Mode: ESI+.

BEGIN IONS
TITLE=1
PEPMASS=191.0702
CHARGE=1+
159.044 100 C10H7O2+ loss of CH4O
191.070 81 C11H11O3+ (precursor)
131.049 18 C9H7O+ loss of C2H4O2
119.086 7 C9H11+ loss of C2O3
103.055 6 C8H7+ loss of C3H4O3
95.050 4 C6H7O+ loss of C5H4O2
79.055 3 C6H7+
132.057 3
149.060 2 C9H9O2+ loss of C2H2O
135.080 2 C9H11O+ loss of C2O2
91.055 2 C7H7+
77.039 2 C6H5+
117.070 1 C9H9+ loss of C2H2O3
163.076 1 C10H11O2+ loss of CO
END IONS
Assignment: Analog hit: Sinapyl alcohol | COc1cc(C=CCO)cc(OC)c1O | [M+H-H2O]+ | delta -2.0157 | -H2. That gives C11H11O3+. The link is tentative. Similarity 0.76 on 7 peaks. Retention 5.5 min.

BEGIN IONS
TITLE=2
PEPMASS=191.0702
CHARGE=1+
159.044 100 C10H7O2+ loss of CH4O
191.070 81 C11H11O3+ (precursor)
131.049 18 C9H7O+ loss of C2H4O2
119.086 7 C9H11+ loss of C2O3
103.055 5 C8H7+ loss of C3H4O3
95.050 4 C6H7O+ loss of C5H4O2
132.057 3
79.055 3 C6H7+
149.060 3 C9H9O2+ loss of C2H2O
91.055 2 C7H7+
135.081 2 C9H11O+ loss of C2O2
77.039 2 C6H5+
117.070 1 C9H9+ loss of C2H2O3
163.075 1 C10H11O2+ loss of CO
END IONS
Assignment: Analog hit: Sinapyl alcohol | COc1cc(C=CCO)cc(OC)c1O | [M+H-H2O]+ | delta -2.0157 | -H2. Ion formula C11H11O3+. Treat the relationship as a lead only. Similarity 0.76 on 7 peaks. Retention 5.4 min.

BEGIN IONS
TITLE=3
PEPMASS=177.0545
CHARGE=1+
149.060 100 C9H9O2+ loss of CO
93.070 48 C7H9+ loss of C3O3
177.055 47 C10H9O3+ (precursor)
121.065 33 C8H9O+ loss of C2O2
91.055 19 C7H7+ loss of C3H2O3
131.049 10 C9H7O+ loss of CH2O2
95.050 9 C6H7O+ loss of C4H2O2
105.070 7 C8H9+ loss of C2O3
159.044 6 C10H7O2+ loss of H2O
149.024 6 C8H5O3+ loss of C2H4
103.055 5 C8H7+ loss of C2H2O3
135.044 4
128.951 3
107.050 3
79.055 3
77.039 2
81.070 2
134.036 2
146.961 1
133.065 1
148.052 1
END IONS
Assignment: Ion formula C10H9O3+; adduct and structure open. Class: Benzofurans. Confidence 1.00. Retention 5.1 min.

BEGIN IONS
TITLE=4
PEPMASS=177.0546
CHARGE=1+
149.060 100 C9H9O2+ loss of CO
177.055 50 C10H9O3+ (precursor)
93.070 47 C7H9+ loss of C3O3
121.065 32 C8H9O+ loss of C2O2
91.055 16 C7H7+ loss of C3H2O3
131.049 9 C9H7O+ loss of CH2O2
95.050 7 C6H7O+ loss of C4H2O2
105.070 7 C8H9+ loss of C2O3
128.951 4
103.055 4 C8H7+ loss of C2H2O3
159.044 4
135.044 2
79.055 2
134.036 2
107.049 2
149.023 2
77.039 2
133.065 2
126.955 2
81.070 1
145.028 1
146.962 1
END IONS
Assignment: Ion formula C10H9O3+; adduct and structure open. Confidence 1.00. Retention 5.4 min.

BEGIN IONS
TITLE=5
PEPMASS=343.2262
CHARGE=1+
145.101 100 C11H13+
105.070 65 C8H9+
343.226 64 C22H31O3+ (precursor)
151.075 58 C9H11O2+
93.070 58 C7H9+
95.086 56 C7H11+
163.112 53 C11H15O+
107.086 48 C8H11+
95.050 45 C6H7O+
81.070 32 C6H9+
221.154 32 C14H21O2+
135.080 29 C9H11O+
123.081 28 C8H11O+
165.091 25 C10H13O2+
117.070 23 C9H9+
147.081 21 C10H11O+
121.102 20 C9H13+
157.101 18 C12H13+
97.065 17 C6H9O+
91.055 17 C7H7+
119.086 17 C9H11+
135.117 17 C10H15+
END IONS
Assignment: Ion formula C22H31O3+; adduct and structure open. Confidence 1.00. Retention 5.5 min.

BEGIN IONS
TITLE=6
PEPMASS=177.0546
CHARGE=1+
149.060 100 C9H9O2+ loss of CO
93.070 48 C7H9+ loss of C3O3
177.055 45 C10H9O3+ (precursor)
121.065 30 C8H9O+ loss of C2O2
91.055 17 C7H7+ loss of C3H2O3
131.049 9 C9H7O+ loss of CH2O2
105.070 6 C8H9+ loss of C2O3
95.050 6 C6H7O+ loss of C4H2O2
103.055 4
159.044 4
135.044 4
107.050 3
79.055 2
128.951 2
134.037 2
149.023 2
77.039 2
145.028 2
135.945 2
81.070 1
133.065 1
126.955 1
END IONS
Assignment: Ion formula C10H9O3+; adduct and structure open. Class: Benzofurans. Confidence 1.00. Retention 5.5 min.

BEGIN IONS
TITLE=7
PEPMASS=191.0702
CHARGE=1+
159.044 100 C10H7O2+ loss of CH4O
191.070 82 C11H11O3+ (precursor)
131.049 19 C9H7O+ loss of C2H4O2
119.086 7 C9H11+ loss of C2O3
103.055 5 C8H7+ loss of C3H4O3
95.050 4 C6H7O+ loss of C5H4O2
79.055 3 C6H7+
132.057 3
135.080 3 C9H11O+ loss of C2O2
91.055 3 C7H7+
149.060 3 C9H9O2+ loss of C2H2O
77.039 2 C6H5+
163.075 1 C10H11O2+ loss of CO
117.070 1 C9H9+ loss of C2H2O3
END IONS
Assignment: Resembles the [M+H-H2O]+ spectrum of Sinapyl alcohol (COc1cc(C=CCO)cc(OC)c1O, m/z 193.0859); the precursor differs by -H2. Ion formula C11H11O3+. Treat the relationship as a lead only. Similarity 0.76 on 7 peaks. Retention 5.2 min.

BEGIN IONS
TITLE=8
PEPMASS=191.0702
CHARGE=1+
159.044 100 C10H7O2+ loss of CH4O
191.070 81 C11H11O3+ (precursor)
131.049 19 C9H7O+ loss of C2H4O2
119.086 7 C9H11+ loss of C2O3
103.055 6 C8H7+ loss of C3H4O3
95.050 4 C6H7O+ loss of C5H4O2
79.055 3 C6H7+
132.057 3
135.080 3 C9H11O+ loss of C2O2
91.055 3 C7H7+
77.039 2 C6H5+
149.060 2 C9H9O2+ loss of C2H2O
117.070 1 C9H9+ loss of C2H2O3
163.075 1 C10H11O2+ loss of CO
END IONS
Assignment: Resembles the [M+H-H2O]+ spectrum of Sinapyl alcohol (COc1cc(C=CCO)cc(OC)c1O, m/z 193.0859); the precursor differs by -H2. Ion formula C11H11O3+. The formula is firmer than the structure. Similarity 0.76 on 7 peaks. Retention 5.5 min.

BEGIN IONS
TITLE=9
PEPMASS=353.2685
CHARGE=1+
261.221 100 C18H29O+ loss of C3H8O3
81.070 52 C6H9+
95.086 45 C7H11+
243.211 36 C18H27+
135.117 36 C10H15+
121.101 34 C9H13+
93.070 32 C7H9+
109.101 31 C8H13+
107.086 29 C8H11+
149.132 27 C11H17+
173.133 24 C13H17+
159.117 20 C12H15+
163.148 20 C12H19+
131.086 20 C10H11+
353.268 19 C21H37O4+ (precursor)
123.117 18 C9H15+
79.055 18 C6H7+
145.101 17 C11H13+
147.117 14 C11H15+
161.132 14 C12H17+
133.101 14 C10H13+
187.148 14 C14H19+
END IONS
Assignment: Ion formula C21H37O4+; adduct and structure open. Class: Fatty Acyls. Confidence 1.00. Retention 5.2 min.

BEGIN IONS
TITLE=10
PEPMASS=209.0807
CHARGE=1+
177.054 100 C10H9O3+ loss of CH4O
149.060 75 C9H9O2+ loss of C2H4O2
195.065 52 C10H11O4+ loss of CH2
209.081 25 C11H13O4+ (precursor)
121.065 22 C8H9O+ loss of C3H4O3
131.049 20 C9H7O+ loss of C2H6O3
135.044 19 C8H7O2+ loss of C3H6O2
159.044 11 C10H7O2+ loss of CH6O2
84.960 9
191.070 9 C11H11O3+ loss of H2O
93.070 6 C7H9+
134.036 5
107.049 5 C7H7O+
133.065 5 C9H9O+ loss of C2H4O3
105.070 4
148.052 3
91.055 3
103.054 2
125.986 2
139.039 2
143.997 2
95.050 1
END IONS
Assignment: Ion formula C11H13O4+; adduct and structure open. May be an in-source fragment. Confidence 1.00. Retention 5.1 min.

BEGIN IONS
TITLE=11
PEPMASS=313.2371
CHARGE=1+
95.086 100 C7H11+
135.117 72 C10H15+
149.132 70 C11H17+
81.070 69 C6H9+
109.102 54 C8H13+
121.101 26 C9H13+
267.231 26
83.086 25 C6H11+
249.221 24
93.070 23 C7H9+
123.117 22 C9H15+
107.086 21 C8H11+
231.210 13
295.227 12
97.102 12 C7H13+
79.055 10 C6H7+
185.154 9
161.133 9 C12H17+
175.149 7
133.102 6 C10H13+
147.118 6
153.128 6
END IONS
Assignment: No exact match. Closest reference: Avocadene 2-acetate, C=CCCCCCCCCCCCC(O)CC(CO)OC(C)=O ([M+H]+ 329.2686), shifted by -16.0313 (-CH4). So [M+H]+ of C18H32O4. Treat the relationship as a lead only. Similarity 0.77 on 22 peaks. Retention 5.6 min.

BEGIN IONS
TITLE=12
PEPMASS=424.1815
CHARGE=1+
209.081 100 C11H13O4+
177.055 28 C10H9O3+
195.065 20 C10H11O4+
149.060 8 C9H9O2+
191.070 3
135.044 2
356.188 2
121.065 2
227.092 1
159.044 1
131.049 1
END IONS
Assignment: Ion C17H30NO11+, likely [M+NH4]+ of C17H26O11; structure open. Class: Prenol lipids. Confidence 0.99. Retention 5.2 min.
Ranked candidates for C17H26O11 [M+NH4]+: Ipolamiide, COC(=O)C1=COC(OC2OC(CO)C(O)C(O)C2O)C2C(C)(O)CCC12O 29% | 5,9-epi-penstemoside, COC(=O)C1=COC(OC2OC(CO)C(O)C(O)C2O)C2C(C)CC(O)C12O 6% | Shanzhiside methyl ester, COC(=O)C1=COC(OC2OC(CO)C(O)C(O)C2O)C2C1C(O)CC2(C)O 6% | other 59%

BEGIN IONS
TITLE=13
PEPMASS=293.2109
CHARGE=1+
275.200 100 C18H27O2+ loss of H2O
107.086 83 C8H11+
79.055 36 C6H7+
119.086 35 C9H11+
93.070 34 C7H9+
105.070 32 C8H9+
133.101 32 C10H13+
81.070 31 C6H9+
147.117 26 C11H15+
95.086 24 C7H11+
293.211 24 C18H29O3+ (precursor)
121.101 22 C9H13+
91.055 21 C7H7+
145.101 20 C11H13+
97.102 20 C7H13+
109.102 19 C8H13+
125.096 19 C8H13O+
149.096 18 C10H13O+
83.086 16 C6H11+
131.085 16 C10H11+
95.050 16 C6H7O+
159.117 15 C12H15+
END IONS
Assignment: Ion formula C18H29O3+; adduct and structure open. Class: Fatty Acyls. Confidence 1.00. Retention 5.1 min.

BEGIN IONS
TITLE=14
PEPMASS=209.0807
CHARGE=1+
177.054 100 C10H9O3+ loss of CH4O
149.060 80 C9H9O2+ loss of C2H4O2
195.065 51 C10H11O4+ loss of CH2
209.081 25 C11H13O4+ (precursor)
121.065 23 C8H9O+ loss of C3H4O3
131.049 21 C9H7O+ loss of C2H6O3
135.044 20 C8H7O2+ loss of C3H6O2
84.960 12
159.044 11 C10H7O2+ loss of CH6O2
191.070 10 C11H11O3+ loss of H2O
93.070 6 C7H9+
134.036 5
133.065 5 C9H9O+ loss of C2H4O3
107.049 5 C7H7O+
105.070 4
148.052 3
91.055 2
103.054 2
125.986 2
143.997 2
139.039 2
95.050 2
END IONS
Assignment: Ion formula C11H13O4+; adduct and structure open. May be an in-source fragment. Confidence 1.00. Retention 5.5 min.

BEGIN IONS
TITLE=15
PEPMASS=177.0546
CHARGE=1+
149.060 100 C9H9O2+ loss of CO
177.054 50 C10H9O3+ (precursor)
93.070 45 C7H9+ loss of C3O3
121.065 28 C8H9O+ loss of C2O2
91.055 16 C7H7+ loss of C3H2O3
131.049 8 C9H7O+ loss of CH2O2
95.050 7 C6H7O+ loss of C4H2O2
105.070 6 C8H9+ loss of C2O3
159.044 4 C10H7O2+ loss of H2O
103.055 4 C8H7+ loss of C2H2O3
128.951 3
79.055 3
107.049 3
135.044 3
149.023 2
77.039 2
134.036 2
135.945 1
133.065 1
145.028 1
126.956 1
146.961 1
END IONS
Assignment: Ion formula C10H9O3+; adduct and structure open. Class: Benzofurans. Confidence 1.00. Retention 5.2 min.

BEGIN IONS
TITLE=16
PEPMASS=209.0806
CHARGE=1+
177.054 100 C10H9O3+ loss of CH4O
149.060 79 C9H9O2+ loss of C2H4O2
195.065 51 C10H11O4+ loss of CH2
209.081 25 C11H13O4+ (precursor)
121.065 24 C8H9O+ loss of C3H4O3
131.049 22 C9H7O+ loss of C2H6O3
135.044 20 C8H7O2+ loss of C3H6O2
159.044 11 C10H7O2+ loss of CH6O2
84.960 10
191.070 9 C11H11O3+ loss of H2O
93.070 6 C7H9+
107.049 5 C7H7O+
134.036 5
133.065 5 C9H9O+ loss of C2H4O3
105.070 3
148.052 3
91.055 3
125.986 3
103.055 2
139.039 2
143.997 1
126.990 1
END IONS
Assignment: Ion formula C11H13O4+; adduct and structure open. Confidence 1.00. Retention 5.3 min.

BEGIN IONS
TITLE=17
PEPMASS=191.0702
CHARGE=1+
159.044 100 C10H7O2+ loss of CH4O
191.070 79 C11H11O3+ (precursor)
131.049 18 C9H7O+ loss of C2H4O2
119.086 8 C9H11+ loss of C2O3
103.055 6 C8H7+ loss of C3H4O3
95.050 4 C6H7O+ loss of C5H4O2
79.055 3 C6H7+
132.057 3
135.080 3 C9H11O+ loss of C2O2
91.055 3 C7H7+
149.060 3 C9H9O2+ loss of C2H2O
77.039 2 C6H5+
117.070 1 C9H9+ loss of C2H2O3
163.076 1 C10H11O2+ loss of CO
133.101 1
END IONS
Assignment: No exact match. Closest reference: Sinapyl alcohol, COc1cc(C=CCO)cc(OC)c1O ([M+H-H2O]+ 193.0859), shifted by -2.0157 (-H2). Ion formula C11H11O3+. The link is tentative. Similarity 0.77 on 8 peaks. Retention 5.3 min.

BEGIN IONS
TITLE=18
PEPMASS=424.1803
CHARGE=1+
209.081 100 C11H13O4+
177.055 27 C10H9O3+
195.065 18 C10H11O4+
149.060 9 C9H9O2+
191.070 3
121.065 2
135.044 1
131.049 1
227.092 1
END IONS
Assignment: Ion C17H30NO11+, likely [M+NH4]+ of C17H26O11; structure open. Class: Prenol lipids. Confidence 0.99. Retention 5.5 min.
Ranked candidates for C17H26O11 [M+NH4]+: Ipolamiide, COC(=O)C1=COC(OC2OC(CO)C(O)C(O)C2O)C2C(C)(O)CCC12O 29% | 5,9-epi-penstemoside, COC(=O)C1=COC(OC2OC(CO)C(O)C(O)C2O)C2C(C)CC(O)C12O 6% | Shanzhiside methyl ester, COC(=O)C1=COC(OC2OC(CO)C(O)C(O)C2O)C2C1C(O)CC2(C)O 6% | other 59%

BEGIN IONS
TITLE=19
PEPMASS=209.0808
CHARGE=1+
177.055 100 C10H9O3+ loss of CH4O
149.060 77 C9H9O2+ loss of C2H4O2
195.065 50 C10H11O4+ loss of CH2
209.081 24 C11H13O4+ (precursor)
121.065 22 C8H9O+ loss of C3H4O3
131.049 20 C9H7O+ loss of C2H6O3
135.044 18 C8H7O2+ loss of C3H6O2
84.960 11
159.044 11 C10H7O2+ loss of CH6O2
191.070 10 C11H11O3+ loss of H2O
134.036 6
93.070 5 C7H9+
107.049 5 C7H7O+
133.065 5 C9H9O+ loss of C2H4O3
105.070 4
148.052 3
91.055 3
103.055 2
85.964 2
125.986 2
143.997 2
139.039 1
END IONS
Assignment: Ion formula C11H13O4+; adduct and structure open. Confidence 1.00. Retention 5.4 min.

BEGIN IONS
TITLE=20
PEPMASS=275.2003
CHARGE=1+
173.132 100 C13H17+
275.200 73 C18H27O2+ (precursor)
159.117 52 C12H15+
133.101 50 C10H13+
119.086 43 C9H11+
157.101 42 C12H13+
145.101 40 C11H13+
105.070 40 C8H9+
135.080 37 C9H11O+
121.101 36 C9H13+
131.086 33 C10H11+
257.189 32
107.086 30 C8H11+
199.148 30 C15H19+ loss of C3H8O2
93.070 22 C7H9+
171.117 21 C13H15+
147.116 20 C11H15+
91.055 19 C7H7+
183.117 19
95.086 18 C7H11+
111.081 18 C7H11O+
109.065 17 C7H9O+
END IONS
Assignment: Ion formula C18H27O2+; adduct and structure open. Class: Prenol lipids. Confidence 1.00. Retention 5.2 min.

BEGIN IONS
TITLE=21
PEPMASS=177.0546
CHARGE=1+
149.060 100 C9H9O2+ loss of CO
177.055 48 C10H9O3+ (precursor)
93.070 43 C7H9+ loss of C3O3
121.065 30 C8H9O+ loss of C2O2
91.055 18 C7H7+ loss of C3H2O3
131.049 10 C9H7O+ loss of CH2O2
95.050 7 C6H7O+ loss of C4H2O2
105.070 5 C8H9+ loss of C2O3
159.044 5 C10H7O2+ loss of H2O
103.055 4 C8H7+ loss of C2H2O3
135.044 3
128.951 3
107.049 3
79.055 3
134.036 2
77.039 2
133.065 2
81.071 1
126.956 1
135.945 1
145.029 1
END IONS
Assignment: Ion formula C10H9O3+; adduct and structure open. Class: Benzofurans. Confidence 1.00. Retention 5.3 min.

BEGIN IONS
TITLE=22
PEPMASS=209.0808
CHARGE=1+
177.055 100 C10H9O3+ loss of CH4O
149.060 79 C9H9O2+ loss of C2H4O2
195.065 54 C10H11O4+ loss of CH2
209.081 26 C11H13O4+ (precursor)
121.065 24 C8H9O+ loss of C3H4O3
131.049 22 C9H7O+ loss of C2H6O3
135.044 20 C8H7O2+ loss of C3H6O2
159.044 11 C10H7O2+ loss of CH6O2
84.960 11
191.070 10 C11H11O3+ loss of H2O
93.070 6 C7H9+
134.036 5
107.049 5 C7H7O+
133.065 5 C9H9O+ loss of C2H4O3
105.070 4
148.052 3
91.055 3
103.055 2
125.986 2
139.039 2
85.964 2
143.997 2
END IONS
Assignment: Ion formula C11H13O4+; adduct and structure open. May be an in-source fragment. Confidence 1.00. Retention 5.2 min.

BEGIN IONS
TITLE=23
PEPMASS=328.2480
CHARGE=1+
81.070 100 C6H9+
135.117 74 C10H15+
133.101 68 C10H13+
93.070 64 C7H9+
275.200 59 C18H27O2+ loss of 2 H2O + NH3
79.055 56 C6H7+
95.086 52 C7H11+
181.122 51 C11H17O2+
119.086 51 C9H11+
107.086 50 C8H11+
121.101 45 C9H13+
105.070 44 C8H9+
109.101 42 C8H13+
91.055 37 C7H7+
147.117 37 C11H15+
145.101 34 C11H13+
149.132 32 C11H17+
195.138 31 C12H19O2+
159.117 28 C12H15+
131.086 24 C10H11+
97.065 22 C6H9O+
95.050 18 C6H7O+
END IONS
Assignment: Ion formula C18H34NO4+; adduct and structure open. Confidence 1.00. Retention 5.2 min.

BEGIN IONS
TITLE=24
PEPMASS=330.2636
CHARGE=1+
81.070 100 C6H9+
93.070 98 C7H9+
109.101 95 C8H13+
90.977 77
173.117 74 C9H17O3+
195.138 70
149.132 68 C11H17+
95.086 62 C7H11+
155.106 57 C9H15O2+
277.216 56 C18H29O2+ loss of 2 H2O + NH3
107.086 53 C8H11+
220.934 47
139.112 41 C9H15O+
79.055 39 C6H7+
121.101 37 C9H13+
83.086 36 C6H11+
159.116 34 C12H15+
91.055 32 C7H7+
135.117 32 C10H15+
133.101 31 C10H13+
237.907 29
105.070 27 C8H9+
END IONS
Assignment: Ion C18H36NO4+, likely [M+NH4]+ of C18H32O4; structure open. Confidence 0.95. Retention 5.5 min.

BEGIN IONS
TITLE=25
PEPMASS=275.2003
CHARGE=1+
275.200 100 C18H27O2+ (precursor)
173.132 52 C13H17+
133.101 46 C10H13+
105.070 43 C8H9+
119.086 40 C9H11+
145.101 37 C11H13+
159.117 34 C12H15+
157.101 29 C12H13+
147.117 29 C11H15+
131.086 28 C10H11+
121.101 27 C9H13+
93.070 25 C7H9+
91.055 23 C7H7+
257.190 21 C18H25O+ loss of H2O
135.080 21 C9H11O+
107.086 19 C8H11+
95.086 17 C7H11+
199.148 15 C15H19+ loss of C3H8O2
137.096 13 C9H13O+
171.116 13 C13H15+
111.081 13 C7H11O+
210.950 12
END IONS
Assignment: Ion formula C18H27O2+; adduct and structure open. Confidence 1.00. Retention 5.1 min.

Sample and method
Species: Stachytarpheta cayennensis
Instrument: Q Exactive
Extract: methanol-water (4:1)
Method: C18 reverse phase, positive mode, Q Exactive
Latitude and longitude as deposited: 21.63 N, 158.05 W
Material: plant
Study: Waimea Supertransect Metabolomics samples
